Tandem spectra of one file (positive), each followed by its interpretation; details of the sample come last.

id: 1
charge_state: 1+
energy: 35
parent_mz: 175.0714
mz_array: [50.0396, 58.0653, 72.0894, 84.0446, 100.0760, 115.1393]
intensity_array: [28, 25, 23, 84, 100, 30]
ion: [null, "C3H8N+", null, "C4H6NO+", "C5H10NO+", null]
Ion formula C6H11N2O4+; adduct and structure open. Confidence 0.92. Retention time: 6.3 min.

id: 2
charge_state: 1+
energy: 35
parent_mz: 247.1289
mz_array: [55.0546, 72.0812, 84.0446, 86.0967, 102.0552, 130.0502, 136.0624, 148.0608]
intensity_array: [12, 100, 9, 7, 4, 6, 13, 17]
ion: ["C4H7+", "C4H10N+ valine immonium", "C4H6NO+", null, "C4H8NO2+", "C5H8NO3+", null, "C5H10NO4+ (piece *NC(CCC(=O)O)C(=O)O)"]
Level 2: Val-Glu | C10H18N2O5 | [M+H]+ | CC(C)C(N)C(=O)NC(CCC(=O)O)C(=O)O Stereochemistry is not determined. (Carboxylic acids and derivatives). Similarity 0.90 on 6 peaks. Retention time: 6.0 min.

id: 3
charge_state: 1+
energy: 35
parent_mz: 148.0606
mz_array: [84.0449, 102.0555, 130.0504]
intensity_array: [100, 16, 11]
ion: ["C4H6NO+", "C4H8NO2+", "C5H8NO3+"]
Putatively glutamic acid (C5H9NO4, [M+H]+): OC(=O)CCC(N)C(=O)O. Class: Carboxylic acids and derivatives. Retention time: 6.2 min.

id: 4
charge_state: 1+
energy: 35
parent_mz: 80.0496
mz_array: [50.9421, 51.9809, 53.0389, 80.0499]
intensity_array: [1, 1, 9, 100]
ion: [null, null, "C4H5+", "C5H6N+ (precursor)"]
Ion formula C5H6N+; adduct and structure open. Confidence 1.00. Retention time: 6.0 min.

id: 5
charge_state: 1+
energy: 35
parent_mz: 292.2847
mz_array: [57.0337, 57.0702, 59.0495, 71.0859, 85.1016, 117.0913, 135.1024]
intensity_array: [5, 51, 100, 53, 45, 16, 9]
ion: ["C3H5O+", "C4H9+", "C3H7O+", "C5H11+", "C6H13+", "C6H13O2+", "C6H15O3+"]
C16H38NO3+; most likely C16H34O3 as [M+NH4]+. No structure assigned. Confidence 0.95. Retention time: 6.0 min.

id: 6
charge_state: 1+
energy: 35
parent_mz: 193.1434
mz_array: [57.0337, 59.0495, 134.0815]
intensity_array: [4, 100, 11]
ion: ["C3H5O+", "C3H7O+", null]
C9H21O4+; most likely C9H20O4 as [M+H]+. No structure assigned. Likely class: Organooxygen compounds. Confidence 0.94. Retention time: 6.1 min.
Ranked candidates for C9H20O4 [M+H]+: 2-[2-(2-hydroxypropoxy)propoxy]propan-1-ol, CC(O)COC(C)COC(C)CO 0.15; 3-[3-(3-hydroxypropoxy)propoxy]propan-1-ol, OCCCOCCCOCCCO 0.07; 1-[2-(2-hydroxypropoxy)propoxy]propan-2-ol, CC(O)COCC(C)OCC(C)O 0.04; not listed 0.74

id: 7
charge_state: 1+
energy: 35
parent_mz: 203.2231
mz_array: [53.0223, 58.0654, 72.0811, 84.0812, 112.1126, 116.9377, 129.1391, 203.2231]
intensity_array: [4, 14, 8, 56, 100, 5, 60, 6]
ion: [null, "C3H8N+", "C4H10N+", "C5H10N+", null, null, "C7H17N2+ (piece *CCCCNCCCN)", "C10H27N4+ (precursor)"]
Putatively Spermine (C10H26N4, [M+H]+): NCCCNCCCCNCCCN. Belongs to Organonitrogen compounds. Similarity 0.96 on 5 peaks. Retention time: 6.1 min.

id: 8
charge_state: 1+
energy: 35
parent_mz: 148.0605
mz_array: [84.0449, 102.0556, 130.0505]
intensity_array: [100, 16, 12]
ion: ["C4H6NO+", "C4H8NO2+", "C5H8NO3+"]
C5H9NO4, seen as [M+H]+; assigned to glutamic acid, NC(CCC(=O)O)C(=O)O. Likely class: Carboxylic acids and derivatives. Confidence 0.94. Retention time: 6.0 min.
Ranked candidates for C5H9NO4 [M+H]+: glutamic acid, NC(CCC(=O)O)C(=O)O 0.94; not listed 0.06

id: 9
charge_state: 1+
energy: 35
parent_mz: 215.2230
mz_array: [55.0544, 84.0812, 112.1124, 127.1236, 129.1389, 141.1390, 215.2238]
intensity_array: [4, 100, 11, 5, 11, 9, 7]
ion: ["C4H7+", "C5H10N+", "C7H14N+", "C7H15N2+", "C7H17N2+", "C8H17N2+", "C11H27N4+ (precursor)"]
C11H27N4+; most likely C11H26N4 as [M+H]+. No structure assigned. Likely class: Organonitrogen compounds. Confidence 0.97. Retention time: 6.1 min.
Ranked candidates for C11H26N4 [M+H]+: C=NCCCNCCCCNCCCN 0.23; 1,4,8,12-tetrazacyclopentadecane, C1CNCCCNCCNCCCNC1 0.06; 1,4,7,11-tetrazacyclopentadecane, C1CCNCCNCCNCCCNC1 0.04; not listed 0.67

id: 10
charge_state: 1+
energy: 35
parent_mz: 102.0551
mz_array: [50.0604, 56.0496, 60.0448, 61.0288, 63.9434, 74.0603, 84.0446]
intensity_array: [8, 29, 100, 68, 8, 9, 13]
ion: [null, "C3H6N+", "C2H6NO+", "C2H5O2+", null, "C3H8NO+", "C4H6NO+"]
Ion formula C4H8NO2+; adduct and structure open. May be an in-source fragment. Confidence 1.00. Retention time: 6.2 min.

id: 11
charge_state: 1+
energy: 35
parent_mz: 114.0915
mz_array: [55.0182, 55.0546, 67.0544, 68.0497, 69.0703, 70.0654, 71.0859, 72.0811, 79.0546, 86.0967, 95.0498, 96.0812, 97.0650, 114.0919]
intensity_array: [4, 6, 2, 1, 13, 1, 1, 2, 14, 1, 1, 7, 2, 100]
ion: ["C3H3O+", "C4H7+", "C5H7+", "C4H6N+", "C5H9+", "C4H8N+", "C5H11+", "C4H10N+", "C6H7+", "C5H12N+", null, "C6H10N+", "C6H9O+", "C6H12NO+ (precursor)"]
Ion formula C6H12NO+; adduct and structure open. Confidence 1.00. Retention time: 6.2 min.

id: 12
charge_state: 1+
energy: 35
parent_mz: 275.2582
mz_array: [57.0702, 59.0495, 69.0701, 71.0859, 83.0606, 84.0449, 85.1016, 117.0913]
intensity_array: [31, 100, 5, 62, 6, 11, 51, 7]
ion: ["C4H9+", "C3H7O+", "C5H9+", "C5H11+", null, null, "C6H13+", "C6H13O2+"]
C16H35O3+; most likely C16H34O3 as [M+H]+. No structure assigned. Confidence 0.98. Retention time: 6.1 min.
Ranked candidates for C16H34O3 [M+H]+: 1-(1-decoxypropan-2-yloxy)propan-2-ol, CCCCCCCCCCOCC(C)OCC(C)O 0.11; CC(C)CCCC(C)CCOCC(C)OCC(C)O (in silico) 0.08; not listed 0.81

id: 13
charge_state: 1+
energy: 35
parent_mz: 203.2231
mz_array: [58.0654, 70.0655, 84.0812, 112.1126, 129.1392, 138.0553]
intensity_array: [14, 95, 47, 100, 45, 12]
ion: ["C3H8N+", "C4H8N+", "C5H10N+", null, "C7H17N2+", null]
Tentative: Spermine (C10H26N4, [M+H]+), NCCCNCCCCNCCCN, or a close isomer. (Organic nitrogen compounds > Organonitrogen compounds). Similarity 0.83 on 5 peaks. Retention time: 6.2 min.

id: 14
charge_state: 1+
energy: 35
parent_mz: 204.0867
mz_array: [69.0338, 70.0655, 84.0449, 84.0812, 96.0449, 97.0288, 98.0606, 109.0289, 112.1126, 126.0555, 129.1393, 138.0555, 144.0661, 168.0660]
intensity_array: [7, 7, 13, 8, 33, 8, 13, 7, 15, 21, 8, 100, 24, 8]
ion: ["C4H5O+", "C4H8N+", "C4H6NO+", "C5H10N+", "C5H6NO+", "C5H5O2+", "C5H8NO+", "C6H5O2+", null, "C6H8NO2+", null, "C7H8NO2+", "C6H10NO3+", "C8H10NO3+"]
Ion formula C8H14NO5+; adduct and structure open. Likely class: Organooxygen compounds. Confidence 1.00. Retention time: 6.2 min.

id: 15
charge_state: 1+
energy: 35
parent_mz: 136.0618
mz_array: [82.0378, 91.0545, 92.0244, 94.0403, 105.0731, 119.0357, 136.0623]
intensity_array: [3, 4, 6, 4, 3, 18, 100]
ion: [null, null, "C4H2N3+", "C4H4N3+", null, "C5H3N4+", "C5H6N5+ (precursor)"]
Ion formula C5H6N5+; adduct and structure open. Likely class: Imidazopyrimidines. May be an in-source fragment. Confidence 1.00. Retention time: 6.1 min.

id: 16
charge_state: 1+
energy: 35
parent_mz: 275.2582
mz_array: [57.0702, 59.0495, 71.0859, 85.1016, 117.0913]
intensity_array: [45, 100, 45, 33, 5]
ion: ["C4H9+", "C3H7O+", "C5H11+", "C6H13+", "C6H13O2+"]
C16H35O3+; most likely C16H34O3 as [M+H]+. No structure assigned. Confidence 0.99. Retention time: 6.2 min.
Ranked candidates for C16H34O3 [M+H]+: 1-(1-decoxypropan-2-yloxy)propan-2-ol, CCCCCCCCCCOCC(C)OCC(C)O 0.11; CC(C)CCCC(C)CCOCC(C)OCC(C)O (in silico) 0.08; not listed 0.81

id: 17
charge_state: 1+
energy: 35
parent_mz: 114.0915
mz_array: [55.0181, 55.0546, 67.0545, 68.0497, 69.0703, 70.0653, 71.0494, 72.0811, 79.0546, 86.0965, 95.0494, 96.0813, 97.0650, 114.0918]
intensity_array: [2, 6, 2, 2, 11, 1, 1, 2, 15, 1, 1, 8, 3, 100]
ion: ["C3H3O+", "C4H7+", "C5H7+", "C4H6N+", "C5H9+", "C4H8N+", "C4H7O+", "C4H10N+", "C6H7+", "C5H12N+", null, "C6H10N+", "C6H9O+", "C6H12NO+ (precursor)"]
Ion formula C6H12NO+; adduct and structure open. Confidence 1.00. Retention time: 6.1 min.

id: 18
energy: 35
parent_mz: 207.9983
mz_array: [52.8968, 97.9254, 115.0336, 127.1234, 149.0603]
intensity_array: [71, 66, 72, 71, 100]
No confident match or formula. Retention time: 6.1 min.

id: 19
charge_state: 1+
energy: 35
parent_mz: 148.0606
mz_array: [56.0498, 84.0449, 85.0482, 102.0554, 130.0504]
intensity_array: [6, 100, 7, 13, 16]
ion: ["C3H6N+", "C4H6NO+", null, "C4H8NO2+", "C5H8NO3+"]
[M+H]+, C5H9NO4, NC(CCC(=O)O)C(=O)O, glutamic acid [level 2]. Class: Organic acids and derivatives > Carboxylic acids and derivatives. Retention time: 6.3 min.

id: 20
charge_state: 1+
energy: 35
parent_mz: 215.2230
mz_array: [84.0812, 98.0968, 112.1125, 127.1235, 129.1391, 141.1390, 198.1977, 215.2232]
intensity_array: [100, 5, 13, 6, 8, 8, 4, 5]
ion: ["C5H10N+", "C6H12N+", "C7H14N+", "C7H15N2+", "C7H17N2+", "C8H17N2+", "C11H24N3+", "C11H27N4+ (precursor)"]
C11H27N4+; most likely C11H26N4 as [M+H]+. No structure assigned. Likely class: Organonitrogen compounds. Confidence 0.98. Retention time: 6.0 min.
Ranked candidates for C11H26N4 [M+H]+: C=NCCCNCCCCNCCCN 0.23; 1,4,8,12-tetrazacyclopentadecane, C1CNCCCNCCNCCCNC1 0.06; 1,4,7,11-tetrazacyclopentadecane, C1CCNCCNCCNCCCNC1 0.04; not listed 0.67

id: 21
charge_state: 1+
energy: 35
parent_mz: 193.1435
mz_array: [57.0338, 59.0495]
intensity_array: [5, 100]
ion: ["C3H5O+", "C3H7O+"]
Ion formula C9H21O4+; adduct and structure open. Confidence 0.94. Retention time: 6.2 min.
Ranked candidates for C9H20O4 [M+H]+: 2-[2-(2-hydroxypropoxy)propoxy]propan-1-ol, CC(O)COC(C)COC(C)CO 0.26; 3-[3-(3-hydroxypropoxy)propoxy]propan-1-ol, OCCCOCCCOCCCO 0.11; CC(CO)OCCCOCCCO (in silico) 0.04; not listed 0.59

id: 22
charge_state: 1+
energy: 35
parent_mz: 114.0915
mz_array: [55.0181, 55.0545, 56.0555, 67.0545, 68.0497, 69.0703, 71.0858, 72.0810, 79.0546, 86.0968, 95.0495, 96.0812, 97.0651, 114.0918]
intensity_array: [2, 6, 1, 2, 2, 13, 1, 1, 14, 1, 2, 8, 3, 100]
ion: ["C3H3O+", "C4H7+", null, "C5H7+", "C4H6N+", "C5H9+", "C5H11+", "C4H10N+", "C6H7+", "C5H12N+", null, "C6H10N+", "C6H9O+", "C6H12NO+ (precursor)"]
Ion formula C6H12NO+; adduct and structure open. Confidence 1.00. Retention time: 6.2 min.

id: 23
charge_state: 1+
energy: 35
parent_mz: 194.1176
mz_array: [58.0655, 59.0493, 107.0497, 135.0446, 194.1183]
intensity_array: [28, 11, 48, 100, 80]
ion: ["C3H8N+", "C3H7O+", "C7H7O+", "C8H7O2+", "C11H16NO2+ (precursor)"]
C11H16NO2+; most likely C11H16NO2 as [M]+. No structure assigned. Confidence 0.87. Retention time: 6.0 min.
Ranked candidates for C11H16NO2 [M]+: (4-carboxyphenyl)methyl-trimethylazanium, C[N+](C)(C)Cc1ccc(C(=O)O)cc1 0.56; (3-carboxyphenyl)methyl-trimethylazanium, C[N+](C)(C)Cc1cccc(C(=O)O)c1 0.06; not listed 0.38

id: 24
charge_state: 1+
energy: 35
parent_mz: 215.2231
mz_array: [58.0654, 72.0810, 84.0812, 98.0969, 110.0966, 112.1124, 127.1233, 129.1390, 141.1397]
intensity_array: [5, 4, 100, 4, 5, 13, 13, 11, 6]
ion: ["C3H8N+", "C4H10N+", "C5H10N+", "C6H12N+", "C7H12N+", "C7H14N+", "C7H15N2+", "C7H17N2+", "C8H17N2+"]
C11H27N4+; most likely C11H26N4 as [M+H]+. No structure assigned. Likely class: Organonitrogen compounds. Confidence 0.98. Retention time: 6.2 min.
Ranked candidates for C11H26N4 [M+H]+: C=NCCCNCCCCNCCCN 0.23; 1,4,8,12-tetrazacyclopentadecane, C1CNCCCNCCNCCCNC1 0.06; 1,4,7,11-tetrazacyclopentadecane, C1CCNCCNCCNCCCNC1 0.04; not listed 0.67

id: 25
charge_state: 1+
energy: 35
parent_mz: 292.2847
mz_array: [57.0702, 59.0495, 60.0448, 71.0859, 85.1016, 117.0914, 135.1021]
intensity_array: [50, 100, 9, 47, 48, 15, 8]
ion: ["C4H9+", "C3H7O+", null, "C5H11+", "C6H13+", "C6H13O2+", "C6H15O3+"]
C16H38NO3+; most likely C16H34O3 as [M+NH4]+. No structure assigned. Confidence 0.95. Retention time: 6.2 min.

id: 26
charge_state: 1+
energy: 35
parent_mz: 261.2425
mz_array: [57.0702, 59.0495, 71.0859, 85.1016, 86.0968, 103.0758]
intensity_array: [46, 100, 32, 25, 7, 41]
ion: ["C4H9+", "C3H7O+", "C5H11+", "C6H13+", null, "C5H11O2+"]
C15H33O3+; most likely C15H32O3 as [M+H]+. No structure assigned. Likely class: Organooxygen compounds. Confidence 0.96. Retention time: 6.1 min.
Ranked candidates for C15H32O3 [M+H]+: 1-[2-(2-methoxyethoxy)ethoxy]decane, CCCCCCCCCCOCCOCCOC 0.45; not listed 0.55

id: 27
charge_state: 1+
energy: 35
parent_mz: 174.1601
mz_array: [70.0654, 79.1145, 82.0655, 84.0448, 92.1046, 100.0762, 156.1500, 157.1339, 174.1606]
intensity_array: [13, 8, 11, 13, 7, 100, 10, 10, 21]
ion: ["C4H8N+", null, "C5H8N+", "C4H6NO+", null, "C5H10NO+", "C8H18N3+", "C8H17N2O+", "C8H20N3O+ (precursor)"]
C8H20N3O+; most likely C8H19N3O as [M+H]+. No structure assigned. Likely class: Carboxylic acids and derivatives. Confidence 0.96. Retention time: 6.0 min.
Ranked candidates for C8H19N3O [M+H]+: N-[3-(3-aminopropylamino)propyl]acetamide, CC(=O)NCCCNCCCN 0.21; N,N-bis(3-aminopropyl)acetamide, CC(=O)N(CCCN)CCCN 0.08; not listed 0.71

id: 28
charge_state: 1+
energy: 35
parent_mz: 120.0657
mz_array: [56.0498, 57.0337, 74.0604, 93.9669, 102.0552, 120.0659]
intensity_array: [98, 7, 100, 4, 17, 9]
ion: ["C3H6N+", "C3H5O+", "C3H8NO+", null, "C4H8NO2+", "C4H10NO3+ (precursor)"]
C4H10NO3+; most likely C4H9NO3 as [M+H]+. No structure assigned. Likely class: Carboxylic acids and derivatives. Confidence 1.00. Retention time: 6.2 min.
Ranked candidates for C4H9NO3 [M+H]+: threonine, CC(O)C(N)C(=O)O 0.16; not listed 0.84

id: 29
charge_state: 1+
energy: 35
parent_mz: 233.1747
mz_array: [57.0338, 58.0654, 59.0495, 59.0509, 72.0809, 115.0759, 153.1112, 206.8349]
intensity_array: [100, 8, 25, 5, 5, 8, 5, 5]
ion: ["C3H5O+", null, "C3H7O+", null, null, "C6H11O2+", null, null]
Ion formula C12H25O4+; adduct and structure open. Confidence 0.98. Retention time: 6.2 min.
Ranked candidates: C=CCOCC(C)OCC(C)OCC(C)O as [M+H]+ 0.05; Tetrapropylene glycol, CC(O)COC(C)COC(C)COC(C)CO as [M+H-H2O]+ 0.05; not listed 0.90

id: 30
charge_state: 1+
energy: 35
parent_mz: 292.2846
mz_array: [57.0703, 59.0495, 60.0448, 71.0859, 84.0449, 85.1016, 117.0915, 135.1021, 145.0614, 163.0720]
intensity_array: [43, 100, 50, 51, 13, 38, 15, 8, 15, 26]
ion: ["C4H9+", "C3H7O+", null, "C5H11+", null, "C6H13+", "C6H13O2+", "C6H15O3+", null, null]
Ion formula C16H38NO3+; adduct and structure open. Confidence 0.98. Retention time: 6.3 min.

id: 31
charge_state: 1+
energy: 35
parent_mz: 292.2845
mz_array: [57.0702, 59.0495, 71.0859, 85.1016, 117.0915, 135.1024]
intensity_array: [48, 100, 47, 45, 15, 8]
ion: ["C4H9+", "C3H7O+", "C5H11+", "C6H13+", "C6H13O2+", "C6H15O3+"]
C16H38NO3+; most likely C16H34O3 as [M+NH4]+. No structure assigned. Confidence 0.95. Retention time: 6.1 min.

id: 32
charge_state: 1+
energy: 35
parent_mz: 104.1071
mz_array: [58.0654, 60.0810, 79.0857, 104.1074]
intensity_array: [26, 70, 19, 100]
ion: ["C3H8N+", "C3H10N+", null, "C5H14NO+ (precursor)"]
Ion formula C5H14NO+; adduct and structure open. Likely class: Organonitrogen compounds. Confidence 1.00. Retention time: 6.2 min.

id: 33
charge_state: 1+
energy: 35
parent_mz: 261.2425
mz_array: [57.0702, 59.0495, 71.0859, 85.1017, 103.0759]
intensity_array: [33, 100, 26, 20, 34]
ion: ["C4H9+", "C3H7O+", "C5H11+", "C6H13+", "C5H11O2+"]
C15H33O3+; most likely C15H32O3 as [M+H]+. No structure assigned. Likely class: Organooxygen compounds. Confidence 0.96. Retention time: 6.2 min.
Ranked candidates for C15H32O3 [M+H]+: 1-[2-(2-methoxyethoxy)ethoxy]decane, CCCCCCCCCCOCCOCCOC 0.45; not listed 0.55

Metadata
Species: Vibrio cholerae
Mass spectrometer: Thermo Fusion Orbitrap
Material: bacterial cells
Strain: N16961 background
Method: hilic pos
Project: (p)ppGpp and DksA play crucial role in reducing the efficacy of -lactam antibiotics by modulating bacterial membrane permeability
